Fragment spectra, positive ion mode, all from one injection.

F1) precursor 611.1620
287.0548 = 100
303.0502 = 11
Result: The ion is C27H31O16+. Confidence 1.00. It comes off at 4.2 min.
Assigned peaks: m/z 303.0502 C15H11O7+ | m/z 287.0548 C15H11O6+
Possible structures (probability): Cyanidin-3,5-di-O-glucoside, [O-]c1cc(-c2[o+]c3cc(O)cc(OC4OC(CO)C(O)C(O)C4O)c3cc2OC2OC(CO)C(O)C(O)C2O)ccc1O as [M+H]+ (0.15) | Cyanidin-3-O-sophoroside, [O-]c1cc(-c2[o+]c3cc(O)cc(O)c3cc2OC2OC(CO)C(O)C(O)C2OC2OC(CO)C(O)C(O)C2O)ccc1O as [M+H]+ (0.11) | Luteolin-7,3'-di-O-glucoside, O=c1cc(-c2ccc(O)c(OC3OC(CO)C(O)C(O)C3O)c2)oc2cc(OC3OC(CO)C(O)C(O)C3O)cc(O)c12 as [M+H]+ (0.05) | Cyanidin 3,3'-diglucoside, OCC1OC(Oc2cc(-c3[o+]c4cc(O)cc(O)c4cc3OC3OC(CO)C(O)C(O)C3O)ccc2O)C(O)C(O)C1O as [M]+ (0.04) | other (0.65)

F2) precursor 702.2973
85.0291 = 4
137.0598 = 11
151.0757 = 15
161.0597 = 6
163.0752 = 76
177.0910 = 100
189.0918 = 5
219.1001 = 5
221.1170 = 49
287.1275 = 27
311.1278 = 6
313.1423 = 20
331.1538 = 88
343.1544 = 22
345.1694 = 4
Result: Ion C32H48NO16+, likely [M+NH4]+ of C32H44O16; structure open. Confidence 0.99. It comes off at 4.3 min.
Assigned peaks: m/z 345.1694 C20H25O5+ | m/z 343.1544 C20H23O5+ | m/z 331.1538 C19H23O5+ | m/z 313.1423 C19H21O4+ | m/z 311.1278 C19H19O4+ | m/z 287.1275 C17H19O4+ | m/z 221.1170 C13H17O3+ | m/z 189.0918 C12H13O2+ | m/z 177.0910 C11H13O2+ | m/z 163.0752 C10H11O2+ | m/z 161.0597 C10H9O2+ | m/z 151.0757 C9H11O2+ | m/z 137.0598 C8H9O2+ | m/z 85.0291 C4H5O2+

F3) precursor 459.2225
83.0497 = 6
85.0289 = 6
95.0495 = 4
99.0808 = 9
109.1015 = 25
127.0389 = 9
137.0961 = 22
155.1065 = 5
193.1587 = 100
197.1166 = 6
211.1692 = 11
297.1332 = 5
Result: Ion C22H35O10+, likely [M+H]+ of C22H34O10; structure open. Confidence 0.97. It comes off at 4.3 min.
Assigned peaks: m/z 297.1332 C15H21O6+ | m/z 211.1692 C13H23O2+ | m/z 197.1166 C11H17O3+ | m/z 193.1587 C13H21O+ | m/z 155.1065 C9H15O2+ | m/z 137.0961 C9H13O+ | m/z 109.1015 C8H13+ | m/z 99.0808 C6H11O+ | m/z 95.0495 C6H7O+ | m/z 85.0289 C4H5O2+ | m/z 83.0497 C5H7O+
Possible structures for C22H34O10 [M+H]+ (probability): CC1=CC(=O)CC(C)(C)C1CCC(C)OC1OC(COC(=O)CC(=O)O)C(O)C(O)C1O (0.30) | other (0.70)

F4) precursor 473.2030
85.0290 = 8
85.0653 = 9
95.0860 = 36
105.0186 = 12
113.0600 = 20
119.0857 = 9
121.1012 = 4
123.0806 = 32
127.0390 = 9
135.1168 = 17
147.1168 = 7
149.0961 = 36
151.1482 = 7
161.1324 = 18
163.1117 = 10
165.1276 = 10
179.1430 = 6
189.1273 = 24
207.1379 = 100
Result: Ion C22H33O11+, likely [M+H]+ of C22H32O11; structure open. Confidence 0.91. It comes off at 4.4 min.
Assigned peaks: m/z 207.1379 C13H19O2+ | m/z 189.1273 C13H17O+ | m/z 179.1430 C12H19O+ | m/z 165.1276 C11H17O+ | m/z 163.1117 C11H15O+ | m/z 161.1324 C12H17+ | m/z 151.1482 C11H19+ | m/z 149.0961 C10H13O+ | m/z 147.1168 C11H15+ | m/z 135.1168 C10H15+ | m/z 123.0806 C8H11O+ | m/z 121.1012 C9H13+ | m/z 119.0857 C9H11+ | m/z 113.0600 C6H9O2+ | m/z 105.0186 C3H5O4+ | m/z 95.0860 C7H11+ | m/z 85.0653 C5H9O+ | m/z 85.0290 C4H5O2+

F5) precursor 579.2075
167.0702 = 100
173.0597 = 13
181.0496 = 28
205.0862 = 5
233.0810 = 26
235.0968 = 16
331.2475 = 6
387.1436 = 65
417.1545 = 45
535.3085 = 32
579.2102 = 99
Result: The ion is C28H35O13+. Class: Lignan glycosides. Confidence 1.00. It comes off at 4.4 min.
Assigned peaks: m/z 579.2102 C28H35O13+ precursor | m/z 417.1545 C22H25O8+ | m/z 387.1436 C21H23O7+ | m/z 235.0968 C13H15O4+ | m/z 233.0810 C13H13O4+ | m/z 205.0862 C12H13O3+ | m/z 181.0496 C9H9O4+ | m/z 173.0597 C11H9O2+ | m/z 167.0702 C9H11O3+
Possible structures for C28H36O14 [M+H-H2O]+ (probability): COc1cc(C2OCC3(OC4OC(CO)C(O)C(O)C4O)C(c4cc(OC)c(O)c(OC)c4)OCC23)cc(OC)c1O (0.15) | other (0.85)

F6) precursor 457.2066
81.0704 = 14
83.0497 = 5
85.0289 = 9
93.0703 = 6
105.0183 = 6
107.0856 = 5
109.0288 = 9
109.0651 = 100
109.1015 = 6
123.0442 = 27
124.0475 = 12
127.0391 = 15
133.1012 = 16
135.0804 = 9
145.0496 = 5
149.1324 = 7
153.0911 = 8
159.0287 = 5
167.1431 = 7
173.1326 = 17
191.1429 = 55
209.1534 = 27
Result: The ion is C22H33O10+. Confidence 0.99. It comes off at 4.5 min.
Assigned peaks: m/z 209.1534 C13H21O2+ | m/z 191.1429 C13H19O+ | m/z 173.1326 C13H17+ | m/z 167.1431 C11H19O+ | m/z 159.0287 C6H7O5+ | m/z 153.0911 C9H13O2+ | m/z 149.1324 C11H17+ | m/z 145.0496 C6H9O4+ | m/z 135.0804 C9H11O+ | m/z 133.1012 C10H13+ | m/z 123.0442 C7H7O2+ | m/z 109.1015 C8H13+ | m/z 109.0651 C7H9O+ | m/z 109.0288 C6H5O2+ | m/z 107.0856 C8H11+ | m/z 105.0183 C3H5O4+ | m/z 93.0703 C7H9+ | m/z 85.0289 C4H5O2+ | m/z 83.0497 C5H7O+ | m/z 81.0704 C6H9+

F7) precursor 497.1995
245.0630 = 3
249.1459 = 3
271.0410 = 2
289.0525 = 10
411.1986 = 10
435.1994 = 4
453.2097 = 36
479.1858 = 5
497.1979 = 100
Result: Ion C22H34NaO11+, likely [M+Na]+ of C22H34O11; structure open. Confidence 0.95. It comes off at 4.5 min.
Assigned peaks: m/z 497.1979 C22H34NaO11+ precursor | m/z 453.2097 C21H34NaO9+ loss of CO2 | m/z 435.1994 C21H32NaO8+ loss of CH2O3 | m/z 411.1986 C19H32NaO8+ loss of C3H2O3 | m/z 289.0525 C9H14NaO9+ | m/z 249.1459 C13H22NaO3+ | m/z 245.0630 C8H14NaO7+

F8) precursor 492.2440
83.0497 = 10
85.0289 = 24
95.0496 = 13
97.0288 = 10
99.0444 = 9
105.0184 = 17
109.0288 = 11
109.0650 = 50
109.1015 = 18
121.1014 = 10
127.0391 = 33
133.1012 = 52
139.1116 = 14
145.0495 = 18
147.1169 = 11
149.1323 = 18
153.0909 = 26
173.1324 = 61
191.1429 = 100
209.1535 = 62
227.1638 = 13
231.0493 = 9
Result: Ion C22H38NO11+, likely [M+NH4]+ of C22H34O11; structure open. Confidence 0.97. It comes off at 4.5 min.
Assigned peaks: m/z 231.0493 C9H11O7+ | m/z 227.1638 C13H23O3+ | m/z 209.1535 C13H21O2+ | m/z 191.1429 C13H19O+ | m/z 173.1324 C13H17+ | m/z 153.0909 C9H13O2+ | m/z 149.1323 C11H17+ | m/z 147.1169 C11H15+ | m/z 145.0495 C6H9O4+ | m/z 139.1116 C9H15O+ | m/z 133.1012 C10H13+ | m/z 121.1014 C9H13+ | m/z 109.1015 C8H13+ | m/z 109.0650 C7H9O+ | m/z 109.0288 C6H5O2+ | m/z 105.0184 C3H5O4+ | m/z 99.0444 C5H7O2+ | m/z 97.0288 C5H5O2+ | m/z 95.0496 C6H7O+ | m/z 85.0289 C4H5O2+ | m/z 83.0497 C5H7O+

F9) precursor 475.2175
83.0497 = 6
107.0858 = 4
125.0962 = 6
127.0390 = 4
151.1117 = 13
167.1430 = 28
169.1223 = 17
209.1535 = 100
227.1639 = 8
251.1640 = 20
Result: The ion is C22H35O11+. Confidence 0.93. It comes off at 4.6 min.
Assigned peaks: m/z 251.1640 C15H23O3+ | m/z 227.1639 C13H23O3+ | m/z 209.1535 C13H21O2+ | m/z 169.1223 C10H17O2+ | m/z 167.1430 C11H19O+ | m/z 151.1117 C10H15O+ | m/z 125.0962 C8H13O+ | m/z 107.0858 C8H11+ | m/z 83.0497 C5H7O+

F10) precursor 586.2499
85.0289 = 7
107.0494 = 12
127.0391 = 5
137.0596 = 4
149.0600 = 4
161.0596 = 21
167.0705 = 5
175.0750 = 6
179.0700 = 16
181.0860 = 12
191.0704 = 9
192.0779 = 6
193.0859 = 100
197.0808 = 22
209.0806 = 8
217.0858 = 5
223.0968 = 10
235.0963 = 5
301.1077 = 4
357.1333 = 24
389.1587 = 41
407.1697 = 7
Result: Ion C27H40NO13+, likely [M+NH4]+ of C27H36O13; structure open. Confidence 0.97. It comes off at 4.6 min.
Assigned peaks: m/z 407.1697 C21H27O8+ | m/z 389.1587 C21H25O7+ | m/z 301.1077 C17H17O5+ | m/z 235.0963 C13H15O4+ | m/z 223.0968 C12H15O4+ | m/z 217.0858 C13H13O3+ | m/z 209.0806 C11H13O4+ | m/z 197.0808 C10H13O4+ | m/z 193.0859 C11H13O3+ | m/z 191.0704 C11H11O3+ | m/z 181.0860 C10H13O3+ | m/z 179.0700 C10H11O3+ | m/z 175.0750 C11H11O2+ | m/z 167.0705 C9H11O3+ | m/z 161.0596 C10H9O2+ | m/z 149.0600 C9H9O2+ | m/z 137.0596 C8H9O2+ | m/z 107.0494 C7H7O+ | m/z 85.0289 C4H5O2+

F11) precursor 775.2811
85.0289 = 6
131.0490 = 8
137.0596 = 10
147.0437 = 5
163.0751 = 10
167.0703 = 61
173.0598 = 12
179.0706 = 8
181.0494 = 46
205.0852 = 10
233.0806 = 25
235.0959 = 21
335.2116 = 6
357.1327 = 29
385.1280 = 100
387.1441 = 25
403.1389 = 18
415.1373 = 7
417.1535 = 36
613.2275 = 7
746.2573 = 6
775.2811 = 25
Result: The ion is C38H47O17+. Confidence 0.97. It comes off at 4.6 min.
Assigned peaks: m/z 775.2811 C38H47O17+ precursor | m/z 613.2275 C32H37O12+ | m/z 417.1535 C22H25O8+ | m/z 415.1373 C22H23O8+ | m/z 403.1389 C21H23O8+ | m/z 387.1441 C21H23O7+ | m/z 385.1280 C21H21O7+ | m/z 357.1327 C20H21O6+ | m/z 235.0959 C13H15O4+ | m/z 233.0806 C13H13O4+ | m/z 205.0852 C12H13O3+ | m/z 181.0494 C9H9O4+ | m/z 179.0706 C10H11O3+ | m/z 173.0598 C11H9O2+ | m/z 167.0703 C9H11O3+ | m/z 163.0751 C10H11O2+ | m/z 147.0437 C9H7O2+ | m/z 137.0596 C8H9O2+ | m/z 131.0490 C9H7O+ | m/z 85.0289 C4H5O2+

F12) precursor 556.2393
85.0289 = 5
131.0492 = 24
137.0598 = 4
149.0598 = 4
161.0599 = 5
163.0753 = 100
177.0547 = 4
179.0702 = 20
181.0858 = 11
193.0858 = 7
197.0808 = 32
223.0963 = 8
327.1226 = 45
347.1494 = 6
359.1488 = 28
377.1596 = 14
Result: Ion C26H38NO12+, likely [M+NH4]+ of C26H34O12; structure open. Class: Lignan glycosides. Confidence 0.99. It comes off at 4.7 min.
Assigned peaks: m/z 377.1596 C20H25O7+ | m/z 359.1488 C20H23O6+ | m/z 347.1494 C19H23O6+ | m/z 223.0963 C12H15O4+ | m/z 197.0808 C10H13O4+ | m/z 193.0858 C11H13O3+ | m/z 181.0858 C10H13O3+ | m/z 179.0702 C10H11O3+ | m/z 177.0547 C10H9O3+ | m/z 163.0753 C10H11O2+ | m/z 161.0599 C10H9O2+ | m/z 149.0598 C9H9O2+ | m/z 137.0598 C8H9O2+ | m/z 131.0492 C9H7O+ | m/z 85.0289 C4H5O2+

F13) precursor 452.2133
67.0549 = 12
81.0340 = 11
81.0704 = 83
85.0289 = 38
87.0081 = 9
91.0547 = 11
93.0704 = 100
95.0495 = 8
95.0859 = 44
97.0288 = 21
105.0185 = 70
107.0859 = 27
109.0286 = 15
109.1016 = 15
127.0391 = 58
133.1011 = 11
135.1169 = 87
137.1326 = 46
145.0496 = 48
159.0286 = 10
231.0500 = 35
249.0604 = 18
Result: Ion C19H34NO11+, likely [M+NH4]+ of C19H30O11; structure open. Confidence 0.99. It comes off at 4.8 min.
Assigned peaks: m/z 249.0604 C9H13O8+ | m/z 231.0500 C9H11O7+ | m/z 159.0286 C6H7O5+ | m/z 145.0496 C6H9O4+ | m/z 137.1326 C10H17+ | m/z 135.1169 C10H15+ | m/z 133.1011 C10H13+ | m/z 109.1016 C8H13+ | m/z 109.0286 C6H5O2+ | m/z 107.0859 C8H11+ | m/z 105.0185 C3H5O4+ | m/z 97.0288 C5H5O2+ | m/z 95.0859 C7H11+ | m/z 95.0495 C6H7O+ | m/z 93.0704 C7H9+ | m/z 91.0547 C7H7+ | m/z 87.0081 C3H3O3+ | m/z 85.0289 C4H5O2+ | m/z 81.0704 C6H9+ | m/z 81.0340 C5H5O+ | m/z 67.0549 C5H7+

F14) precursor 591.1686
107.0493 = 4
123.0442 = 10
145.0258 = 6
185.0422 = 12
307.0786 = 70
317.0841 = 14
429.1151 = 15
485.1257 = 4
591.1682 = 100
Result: The ion is C26H32NaO14+. Confidence 1.00. It comes off at 4.8 min.
Assigned peaks: m/z 591.1682 C26H32NaO14+ precursor | m/z 485.1257 C19H26NaO13+ | m/z 429.1151 C20H22NaO9+ | m/z 317.0841 C11H18NaO9+ | m/z 307.0786 C13H16NaO7+ | m/z 185.0422 C6H10NaO5+ | m/z 145.0258 C7H6NaO2+ | m/z 123.0442 C7H7O2+ | m/z 107.0493 C7H7O+

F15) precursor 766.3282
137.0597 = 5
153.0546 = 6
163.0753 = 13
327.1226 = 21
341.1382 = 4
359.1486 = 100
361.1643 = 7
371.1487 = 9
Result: Ion C37H52NO16+, likely [M+NH4]+ of C37H48O16; structure open. Confidence 0.98. It comes off at 4.8 min.
Assigned peaks: m/z 371.1487 C21H23O6+ | m/z 361.1643 C20H25O6+ | m/z 359.1486 C20H23O6+ | m/z 341.1382 C20H21O5+ | m/z 327.1226 C19H19O5+ | m/z 163.0753 C10H11O2+ | m/z 153.0546 C8H9O3+ | m/z 137.0597 C8H9O2+

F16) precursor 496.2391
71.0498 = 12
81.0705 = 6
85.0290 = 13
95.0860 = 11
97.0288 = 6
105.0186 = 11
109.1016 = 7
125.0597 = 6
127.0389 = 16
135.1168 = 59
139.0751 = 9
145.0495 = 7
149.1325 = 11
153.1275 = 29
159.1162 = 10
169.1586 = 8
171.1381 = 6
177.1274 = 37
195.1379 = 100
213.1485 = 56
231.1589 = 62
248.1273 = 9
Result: Ion C21H38NO12+, likely [M+NH4]+ of C21H34O12; structure open. Confidence 0.99. It comes off at 4.8 min.
Assigned peaks: m/z 248.1273 C14H18NO3+ | m/z 231.1589 C12H23O4+ | m/z 213.1485 C12H21O3+ | m/z 195.1379 C12H19O2+ | m/z 177.1274 C12H17O+ | m/z 171.1381 C10H19O2+ | m/z 169.1586 C11H21O+ | m/z 159.1162 C12H15+ | m/z 153.1275 C10H17O+ | m/z 149.1325 C11H17+ | m/z 145.0495 C6H9O4+ | m/z 139.0751 C8H11O2+ | m/z 135.1168 C10H15+ | m/z 125.0597 C7H9O2+ | m/z 109.1016 C8H13+ | m/z 105.0186 C3H5O4+ | m/z 97.0288 C5H5O2+ | m/z 95.0860 C7H11+ | m/z 85.0290 C4H5O2+ | m/z 81.0705 C6H9+ | m/z 71.0498 C4H7O+

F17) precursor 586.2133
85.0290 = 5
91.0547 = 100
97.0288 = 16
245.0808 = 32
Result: Ion C26H36NO14+, likely [M+NH4]+ of C26H32O14; structure open. Confidence 0.98. It comes off at 4.9 min.
Assigned peaks: m/z 245.0808 C14H13O4+ | m/z 97.0288 C5H5O2+ | m/z 91.0547 C7H7+ | m/z 85.0290 C4H5O2+

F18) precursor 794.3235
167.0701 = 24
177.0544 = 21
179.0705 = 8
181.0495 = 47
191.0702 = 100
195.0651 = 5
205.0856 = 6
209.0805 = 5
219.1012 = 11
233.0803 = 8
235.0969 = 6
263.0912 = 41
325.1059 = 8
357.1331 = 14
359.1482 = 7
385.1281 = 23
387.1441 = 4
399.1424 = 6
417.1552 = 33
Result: Ion C38H52NO17+, likely [M+NH4]+ of C38H48O17; structure open. Class: Lignan glycosides. Confidence 0.93. It comes off at 5.0 min.
Assigned peaks: m/z 417.1552 C22H25O8+ | m/z 399.1424 C22H23O7+ | m/z 387.1441 C21H23O7+ | m/z 385.1281 C21H21O7+ | m/z 359.1482 C20H23O6+ | m/z 357.1331 C20H21O6+ | m/z 325.1059 C19H17O5+ | m/z 263.0912 C14H15O5+ | m/z 235.0969 C13H15O4+ | m/z 233.0803 C13H13O4+ | m/z 219.1012 C13H15O3+ | m/z 209.0805 C11H13O4+ | m/z 205.0856 C12H13O3+ | m/z 195.0651 C10H11O4+ | m/z 191.0702 C11H11O3+ | m/z 181.0495 C9H9O4+ | m/z 179.0705 C10H11O3+ | m/z 177.0544 C10H9O3+ | m/z 167.0701 C9H11O3+

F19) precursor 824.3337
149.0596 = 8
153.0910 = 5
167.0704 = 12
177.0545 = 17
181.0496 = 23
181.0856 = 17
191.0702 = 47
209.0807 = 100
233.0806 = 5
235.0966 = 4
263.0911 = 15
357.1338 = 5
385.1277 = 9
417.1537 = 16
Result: Ion C39H54NO18+, likely [M+NH4]+ of C39H50O18; structure open. Class: Lignan glycosides. Confidence 0.98. It comes off at 5.0 min.
Assigned peaks: m/z 417.1537 C22H25O8+ | m/z 385.1277 C21H21O7+ | m/z 357.1338 C20H21O6+ | m/z 263.0911 C14H15O5+ | m/z 235.0966 C13H15O4+ | m/z 233.0806 C13H13O4+ | m/z 209.0807 C11H13O4+ | m/z 191.0702 C11H11O3+ | m/z 181.0856 C10H13O3+ | m/z 181.0496 C9H9O4+ | m/z 177.0545 C10H9O3+ | m/z 167.0704 C9H11O3+ | m/z 153.0910 C9H13O2+ | m/z 149.0596 C9H9O2+
Possible structures for C39H50O18 [M+NH4]+ (probability): COc1cc(C2OCC3C(c4cc(OC)c(OC(CO)C(O)c5cc(OC)c(OC6OC(CO)C(O)C(O)C6O)c(OC)c5)c(OC)c4)OCC23)cc(OC)c1O (0.09) | COc1cc(C(O)C(CO)Oc2c(OC)cc(C3OCC4C(c5cc(OC)c(OC6OC(CO)C(O)C(O)C6O)c(OC)c5)OCC34)cc2OC)cc(OC)c1O (0.07) | other (0.84)

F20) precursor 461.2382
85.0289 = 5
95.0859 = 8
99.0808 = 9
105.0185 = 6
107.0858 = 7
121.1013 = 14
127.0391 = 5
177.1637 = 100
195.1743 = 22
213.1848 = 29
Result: The ion is C22H37O10+. Confidence 1.00. It comes off at 5.0 min.
Assigned peaks: m/z 213.1848 C13H25O2+ | m/z 195.1743 C13H23O+ | m/z 177.1637 C13H21+ | m/z 121.1013 C9H13+ | m/z 107.0858 C8H11+ | m/z 105.0185 C3H5O4+ | m/z 99.0808 C6H11O+ | m/z 95.0859 C7H11+ | m/z 85.0289 C4H5O2+

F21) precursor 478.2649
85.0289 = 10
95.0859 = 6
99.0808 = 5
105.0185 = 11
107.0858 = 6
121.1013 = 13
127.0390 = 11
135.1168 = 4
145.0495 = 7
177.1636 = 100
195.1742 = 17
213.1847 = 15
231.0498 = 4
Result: Ion C22H40NO10+, likely [M+NH4]+ of C22H36O10; structure open. Confidence 0.99. It comes off at 5.0 min.
Assigned peaks: m/z 231.0498 C9H11O7+ | m/z 213.1847 C13H25O2+ | m/z 195.1742 C13H23O+ | m/z 177.1636 C13H21+ | m/z 145.0495 C6H9O4+ | m/z 135.1168 C10H15+ | m/z 121.1013 C9H13+ | m/z 107.0858 C8H11+ | m/z 105.0185 C3H5O4+ | m/z 99.0808 C6H11O+ | m/z 95.0859 C7H11+ | m/z 85.0289 C4H5O2+

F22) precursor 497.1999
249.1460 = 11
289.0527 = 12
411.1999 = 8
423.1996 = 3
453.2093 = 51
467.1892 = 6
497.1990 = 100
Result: The ion is C22H34NaO11+. Another ion of the same compound would help confirm this. Confidence 0.95. It comes off at 5.0 min.
Assigned peaks: m/z 497.1990 C22H34NaO11+ precursor | m/z 467.1892 C21H32NaO10+ loss of CH2O | m/z 453.2093 C21H34NaO9+ loss of CO2 | m/z 423.1996 C20H32NaO8+ loss of C2H2O3 | m/z 411.1999 C19H32NaO8+ loss of C3H2O3 | m/z 289.0527 C9H14NaO9+ | m/z 249.1460 C13H22NaO3+

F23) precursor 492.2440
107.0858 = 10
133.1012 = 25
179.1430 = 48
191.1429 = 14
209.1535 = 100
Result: Ion C22H38NO11+, likely [M+NH4]+ of C22H34O11; structure open. Confidence 0.98. It comes off at 5.0 min.
Assigned peaks: m/z 209.1535 C13H21O2+ | m/z 191.1429 C13H19O+ | m/z 179.1430 C12H19O+ | m/z 133.1012 C10H13+ | m/z 107.0858 C8H11+

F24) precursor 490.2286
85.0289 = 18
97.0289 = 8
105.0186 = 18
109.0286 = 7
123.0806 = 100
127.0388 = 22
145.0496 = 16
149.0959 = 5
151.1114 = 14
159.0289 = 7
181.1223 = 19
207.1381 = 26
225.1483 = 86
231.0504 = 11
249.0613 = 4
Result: Ion C22H36NO11+, likely [M+NH4]+ of C22H32O11; structure open. Confidence 0.98. It comes off at 5.0 min.
Assigned peaks: m/z 249.0613 C9H13O8+ | m/z 231.0504 C9H11O7+ | m/z 225.1483 C13H21O3+ | m/z 207.1381 C13H19O2+ | m/z 181.1223 C11H17O2+ | m/z 159.0289 C6H7O5+ | m/z 151.1114 C10H15O+ | m/z 149.0959 C10H13O+ | m/z 145.0496 C6H9O4+ | m/z 123.0806 C8H11O+ | m/z 109.0286 C6H5O2+ | m/z 105.0186 C3H5O4+ | m/z 97.0289 C5H5O2+ | m/z 85.0289 C4H5O2+

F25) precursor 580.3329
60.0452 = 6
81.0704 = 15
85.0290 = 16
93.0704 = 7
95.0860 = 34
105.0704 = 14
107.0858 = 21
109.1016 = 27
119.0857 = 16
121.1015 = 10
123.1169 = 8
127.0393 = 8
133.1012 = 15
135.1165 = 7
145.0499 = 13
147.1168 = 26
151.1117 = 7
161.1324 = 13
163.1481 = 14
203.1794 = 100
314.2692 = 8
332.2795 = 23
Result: The ion is C27H50NO12+. Confidence 0.99. It comes off at 5.1 min.
Assigned peaks: m/z 332.2795 C18H38NO4+ | m/z 314.2692 C18H36NO3+ | m/z 203.1794 C15H23+ | m/z 163.1481 C12H19+ | m/z 161.1324 C12H17+ | m/z 151.1117 C10H15O+ | m/z 147.1168 C11H15+ | m/z 145.0499 C6H9O4+ | m/z 135.1165 C10H15+ | m/z 133.1012 C10H13+ | m/z 123.1169 C9H15+ | m/z 121.1015 C9H13+ | m/z 119.0857 C9H11+ | m/z 109.1016 C8H13+ | m/z 107.0858 C8H11+ | m/z 105.0704 C8H9+ | m/z 95.0860 C7H11+ | m/z 93.0704 C7H9+ | m/z 85.0290 C4H5O2+ | m/z 81.0704 C6H9+

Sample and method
Organism: Origanum
Instrument: Orbitrap Fusion
Material: leaf
Setting: botanical garden, adult live plants
Study: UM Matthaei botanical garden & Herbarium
Keywords: Plant peptides
